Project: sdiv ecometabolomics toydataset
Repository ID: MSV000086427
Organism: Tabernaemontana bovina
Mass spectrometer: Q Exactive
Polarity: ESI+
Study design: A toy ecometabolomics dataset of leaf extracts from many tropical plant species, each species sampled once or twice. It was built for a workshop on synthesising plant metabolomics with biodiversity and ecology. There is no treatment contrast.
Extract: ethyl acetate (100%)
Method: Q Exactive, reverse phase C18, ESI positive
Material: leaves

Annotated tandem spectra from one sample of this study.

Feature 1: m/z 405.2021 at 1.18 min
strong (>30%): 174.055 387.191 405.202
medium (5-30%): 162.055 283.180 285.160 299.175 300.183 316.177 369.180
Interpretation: Likely formula C21H28N2O6 ([M+H]+, ion C21H29N2O6+). Estimated probability 0.92.
Peaks: 405.202: C21H29N2O6+ (precursor); 387.191: C21H27N2O5+ (H2O lost); 369.180: C21H25N2O4+ (2 H2O lost); 316.177: C15H26NO6+ (C6H3N lost); 300.183: C15H26NO5+ (C6H3NO lost); 299.175: C18H23N2O2+ (C3H6O4 lost); 285.160: C17H21N2O2+ (C4H8O4 lost); 283.180: C18H23N2O+ (C3H6O5 lost); 174.055: C10H8NO2+; 162.055: C9H8NO2+

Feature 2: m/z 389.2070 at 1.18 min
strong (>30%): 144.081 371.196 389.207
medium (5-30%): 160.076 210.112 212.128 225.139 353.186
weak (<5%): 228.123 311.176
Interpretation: Likely formula C21H28N2O5 ([M+H]+, ion C21H29N2O5+). Estimated probability 0.96.
Peaks: 389.207: C21H29N2O5+ (precursor); 371.196: C21H27N2O4+ (H2O lost); 353.186: C21H25N2O3+ (2 H2O lost); 311.176: C19H23N2O2+ (C2H6O3 lost); 228.123: C11H18NO4+ (C10H11NO lost); 225.139: C15H17N2+ (C6H12O5 lost); 212.128: C11H18NO3+ (C10H11NO2 lost); 210.112: C11H16NO3+ (C10H13NO2 lost); 160.076: C10H10NO+; 144.081: C10H10N+

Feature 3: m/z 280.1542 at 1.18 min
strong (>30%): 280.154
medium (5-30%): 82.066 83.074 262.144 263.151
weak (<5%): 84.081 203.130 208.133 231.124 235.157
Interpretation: Composition C15H22NO4+; not identified further. Estimated probability 0.97.
Peaks: 280.154: C15H22NO4+ (precursor); 263.151: C15H21NO3+•; 262.144: C15H20NO3+ (H2O lost); 235.157: C14H21NO2+•; 208.133: C12H18NO2+ (C3H4O2 lost); 84.081: C5H10N+ (C10H12O4 lost); 82.066: C5H8N+ (C10H14O4 lost)

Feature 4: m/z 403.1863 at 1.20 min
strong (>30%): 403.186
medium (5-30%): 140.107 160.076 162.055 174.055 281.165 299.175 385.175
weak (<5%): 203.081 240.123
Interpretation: Composition C21H27N2O6+; not identified further. Estimated probability 0.97.
Peaks: 403.186: C21H27N2O6+ (precursor); 385.175: C21H25N2O5+ (H2O lost); 299.175: C18H23N2O2+ (C3H4O4 lost); 281.165: C18H21N2O+ (C3H6O5 lost); 240.123: C12H18NO4+ (C9H9NO2 lost); 203.081: C11H11N2O2+; 174.055: C10H8NO2+; 162.055: C9H8NO2+; 160.076: C10H10NO+; 140.107: C8H14NO+

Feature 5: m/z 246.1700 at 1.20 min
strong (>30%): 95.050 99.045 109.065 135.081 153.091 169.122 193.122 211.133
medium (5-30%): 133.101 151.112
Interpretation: Composition C12H24NO4+; not identified further. Estimated probability 1.00.
Peaks: 211.133: C12H19O3+ (H2O + NH3 lost); 193.122: C12H17O2+ (2 H2O + NH3 lost); 169.122: C10H17O2+ (C2H7NO2 lost); 153.091: C9H13O2+ (C3H11NO2 lost); 151.112: C10H15O+ (C2H9NO3 lost); 135.081: C9H11O+ (C3H13NO3 lost); 133.101: C10H13+ (C2H11NO4 lost); 109.065: C7H9O+ (C5H15NO3 lost); 99.045: C5H7O2+ (C7H17NO2 lost); 95.050: C6H7O+ (C6H17NO3 lost)

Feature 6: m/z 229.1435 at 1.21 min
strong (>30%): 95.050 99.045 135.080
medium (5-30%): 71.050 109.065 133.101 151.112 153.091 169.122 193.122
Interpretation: Likely formula C12H20O4 ([M+H]+, ion C12H21O4+). Estimated probability 0.96.
Peaks: 193.122: C12H17O2+ (2 H2O lost); 169.122: C10H17O2+ (C2H4O2 lost); 153.091: C9H13O2+ (C3H8O2 lost); 151.112: C10H15O+ (C2H6O3 lost); 135.080: C9H11O+ (C3H10O3 lost); 133.101: C10H13+ (C2H8O4 lost); 109.065: C7H9O+ (C5H12O3 lost); 99.045: C5H7O2+ (C7H14O2 lost); 95.050: C6H7O+ (C6H14O3 lost); 71.050: C4H7O+ (C8H14O3 lost)

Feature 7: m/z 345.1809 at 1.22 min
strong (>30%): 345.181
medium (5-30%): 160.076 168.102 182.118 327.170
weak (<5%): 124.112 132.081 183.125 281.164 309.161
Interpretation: Likely formula C19H24N2O4 ([M+H]+, ion C19H25N2O4+). Estimated probability 0.93.
Peaks: 345.181: C19H25N2O4+ (precursor); 327.170: C19H23N2O3+ (H2O lost); 309.161: C19H21N2O2+ (2 H2O lost); 182.118: C10H16NO2+ (C9H9NO2 lost); 168.102: C9H14NO2+ (C10H11NO2 lost); 160.076: C10H10NO+ (C9H15NO3 lost); 132.081: C9H10N+; 124.112: C8H14N+

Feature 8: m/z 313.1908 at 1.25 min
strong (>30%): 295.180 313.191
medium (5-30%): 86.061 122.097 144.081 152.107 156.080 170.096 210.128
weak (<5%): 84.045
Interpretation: Composition C19H25N2O2+; not identified further. Estimated probability 1.00.
Peaks: 313.191: C19H25N2O2+ (precursor); 295.180: C19H23N2O+ (H2O lost); 210.128: C15H16N+ (C4H9NO2 lost); 170.096: C12H12N+ (C7H13NO2 lost); 156.080: C11H10N+ (C8H15NO2 lost); 152.107: C9H14NO+ (C10H11NO lost); 144.081: C10H10N+ (C9H15NO2 lost); 122.097: C8H12N+ (C11H13NO2 lost); 86.061: C4H8NO+; 84.045: C4H6NO+

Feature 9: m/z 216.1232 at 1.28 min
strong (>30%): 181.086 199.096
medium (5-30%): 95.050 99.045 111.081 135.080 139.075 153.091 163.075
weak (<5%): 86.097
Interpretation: Composition C10H18NO4+; not identified further. Estimated probability 1.00.
Peaks: 199.096: C10H15O4+ (NH3 lost); 181.086: C10H13O3+ (H2O + NH3 lost); 163.075: C10H11O2+ (2 H2O + NH3 lost); 153.091: C9H13O2+ (CH5NO2 lost); 139.075: C8H11O2+ (C2H7NO2 lost); 135.080: C9H11O+ (CH7NO3 lost); 111.081: C7H11O+ (C3H7NO3 lost); 99.045: C5H7O2+ (C5H11NO2 lost); 95.050: C6H7O+ (C4H11NO3 lost)

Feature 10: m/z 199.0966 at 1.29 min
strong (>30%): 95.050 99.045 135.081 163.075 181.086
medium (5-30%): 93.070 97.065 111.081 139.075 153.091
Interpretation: Composition C10H15O4+; not identified further. Estimated probability 1.00. Possibly an in-source product of 9.
Peaks: 181.086: C10H13O3+ (H2O lost); 163.075: C10H11O2+ (2 H2O lost); 153.091: C9H13O2+ (CH2O2 lost); 139.075: C8H11O2+ (C2H4O2 lost); 135.081: C9H11O+ (CH2O2 + H2O lost); 111.081: C7H11O+ (C3H4O3 lost); 99.045: C5H7O2+ (C5H8O2 lost); 97.065: C6H9O+ (C4H6O3 lost); 95.050: C6H7O+ (C4H8O3 lost); 93.070: C7H9+ (C3H6O4 lost)

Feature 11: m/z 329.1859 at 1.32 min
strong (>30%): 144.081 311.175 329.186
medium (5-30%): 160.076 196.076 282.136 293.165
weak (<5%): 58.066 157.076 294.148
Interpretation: Likely formula C19H24N2O3 ([M+H]+, ion C19H25N2O3+). Estimated probability 0.92.
Peaks: 329.186: C19H25N2O3+ (precursor); 311.175: C19H23N2O2+ (H2O lost); 294.148: C19H20NO2+ (H2O + NH3 lost); 293.165: C19H21N2O+ (2 H2O lost); 196.076: C13H10NO+ (C6H15NO2 lost); 160.076: C10H10NO+ (C9H15NO2 lost); 157.076: C10H9N2+ (C9H16O3 lost); 144.081: C10H10N+ (C9H15NO3 lost); 58.066: C3H8N+
Structure candidates for C19H24N2O3 [M+H]+, most likely first: CCC12CCCN3CCC(=O)c4ccccc4N(C(=O)C31)C(O)C2, p=8%; CC1OC(O)CC2CC3N(CCC34C(=O)Nc3ccccc34)CC21, p=7%; CCC1(O)CC2CCC34N(CCC3(O)c3ccccc3N4C2=O)C1, p=5%; other, p=80%

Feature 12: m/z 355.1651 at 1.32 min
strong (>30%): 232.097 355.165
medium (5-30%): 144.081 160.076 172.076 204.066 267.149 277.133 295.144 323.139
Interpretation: Likely formula C20H22N2O4 ([M+H]+, ion C20H23N2O4+). Estimated probability 0.91.
Peaks: 355.165: C20H23N2O4+ (precursor); 323.139: C19H19N2O3+ (CH4O lost); 295.144: C18H19N2O2+ (C2H4O2 lost); 277.133: C18H17N2O+ (C2H6O3 lost); 267.149: C17H19N2O+ (C3H4O3 lost); 232.097: C13H14NO3+ (C7H9NO lost); 204.066: C11H10NO3+ (C9H13NO lost); 172.076: C11H10NO+ (C9H13NO3 lost); 160.076: C10H10NO+ (C10H13NO3 lost); 144.081: C10H10N+

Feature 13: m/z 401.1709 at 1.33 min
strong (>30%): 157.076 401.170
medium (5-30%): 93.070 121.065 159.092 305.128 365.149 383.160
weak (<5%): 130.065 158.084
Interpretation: Likely formula C21H24N2O6 ([M+H]+, ion C21H25N2O6+). Estimated probability 0.78.
Peaks: 401.170: C21H25N2O6+ (precursor); 383.160: C21H23N2O5+ (H2O lost); 365.149: C21H21N2O4+ (2 H2O lost); 305.128: C19H17N2O2+ (C2H8O4 lost); 159.092: C10H11N2+; 158.084: C10H10N2+•; 157.076: C10H9N2+; 130.065: C9H8N+; 121.065: C8H9O+; 93.070: C7H9+

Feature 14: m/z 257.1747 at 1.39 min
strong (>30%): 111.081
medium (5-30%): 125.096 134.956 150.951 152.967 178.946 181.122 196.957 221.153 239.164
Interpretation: Composition C14H25O4+; not identified further. Estimated probability 0.99.
Peaks: 239.164: C14H23O3+ (H2O lost); 221.153: C14H21O2+ (2 H2O lost); 181.122: C11H17O2+ (C3H8O2 lost); 125.096: C8H13O+ (C6H12O3 lost); 111.081: C7H11O+ (C7H14O3 lost)

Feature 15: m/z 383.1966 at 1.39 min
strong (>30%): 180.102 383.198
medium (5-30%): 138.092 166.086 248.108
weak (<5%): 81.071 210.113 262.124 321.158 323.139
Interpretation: Level 3: related to the [M+H]+ ion of 16-Epivoacarpine, CC=C1CN2C3Cc4c([nH]c5ccccc45)C2(O)CC1C3(CO)C(=O)OC, with +CH2 (+14.0157 Da). Formula C22H26N2O4, [M+H]+. Treat the relationship as a lead only.
Peaks: 383.198: C22H27N2O4+ (precursor); 262.124: C18H16NO+ (C4H11NO3 lost); 248.108: C17H14NO+ (C5H13NO3 lost); 180.102: C10H14NO2+; 166.086: C9H12NO2+; 138.092: C8H12NO+; 81.071: C6H9+

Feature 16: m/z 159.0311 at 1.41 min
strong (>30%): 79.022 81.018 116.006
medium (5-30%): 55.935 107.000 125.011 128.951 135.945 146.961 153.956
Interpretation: Unknown.

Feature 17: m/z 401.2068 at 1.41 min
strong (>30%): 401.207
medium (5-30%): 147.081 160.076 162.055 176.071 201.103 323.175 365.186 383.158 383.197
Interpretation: Likely formula C22H28N2O5 ([M+H]+, ion C22H29N2O5+). Estimated probability 0.98.
Peaks: 401.207: C22H29N2O5+ (precursor); 383.197: C22H27N2O4+ (H2O lost); 365.186: C22H25N2O3+ (2 H2O lost); 323.175: C20H23N2O2+ (C2H6O3 lost); 201.103: C12H13N2O+; 176.071: C10H10NO2+; 162.055: C9H8NO2+; 160.076: C10H10NO+; 147.081: C10H11O+
Structure candidates for C22H28N2O5 [M+H]+, most likely first: Voacristine hydroxyindolenine, COC(=O)C12CC3CC(C(C)O)C1N(CCC1(O)C2=Nc2ccc(OC)cc21)C3, p=18%; COC(=O)C12CC3CC(C(C)O)C1N(CCC21Nc2ccc(OC)cc2C1=O)C3, p=6%; COC(=O)C12CC3CC(C(C)O)C1N(CCC21C(=O)Nc2cc(OC)ccc21)C3, p=6%; CCC1CC2CC3(C(=O)OC)C4=Nc5ccc(OC)cc5C4(O)CCN(C2O)C13 (in silico), p=5%; COC(=O)C12CC3CC(C(C)O)C1N(CCC21Nc2cc(OC)ccc2C1=O)C3, p=4%; other, p=61%

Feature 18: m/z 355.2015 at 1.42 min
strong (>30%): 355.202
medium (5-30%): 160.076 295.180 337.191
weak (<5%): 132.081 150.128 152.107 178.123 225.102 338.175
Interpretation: Composition C21H27N2O3+; not identified further. Estimated probability 1.00.
Peaks: 355.202: C21H27N2O3+ (precursor); 338.175: C21H24NO3+ (NH3 lost); 337.191: C21H25N2O2+ (H2O lost); 295.180: C19H23N2O+ (C2H4O2 lost); 225.102: C14H13N2O+ (C7H14O2 lost); 178.123: C11H16NO+ (C10H11NO2 lost); 160.076: C10H10NO+ (C11H17NO2 lost); 152.107: C9H14NO+; 150.128: C10H16N+; 132.081: C9H10N+

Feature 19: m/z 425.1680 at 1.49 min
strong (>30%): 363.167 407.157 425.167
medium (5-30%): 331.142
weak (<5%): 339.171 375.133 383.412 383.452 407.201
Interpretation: Likely formula C21H26N2O6 ([M+Na]+, ion C21H26N2NaO6+). This ion alone may not settle the call. Estimated probability 0.92.
Peaks: 425.167: C21H26N2NaO6+ (precursor); 407.157: C21H24N2NaO5+ (H2O lost); 363.167: C20H24N2NaO3+ (CH2O3 lost); 331.142: C19H20N2NaO2+ (C2H6O4 lost)

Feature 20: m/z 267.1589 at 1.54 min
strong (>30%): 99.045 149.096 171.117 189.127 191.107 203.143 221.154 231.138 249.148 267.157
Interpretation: No confident match or formula.
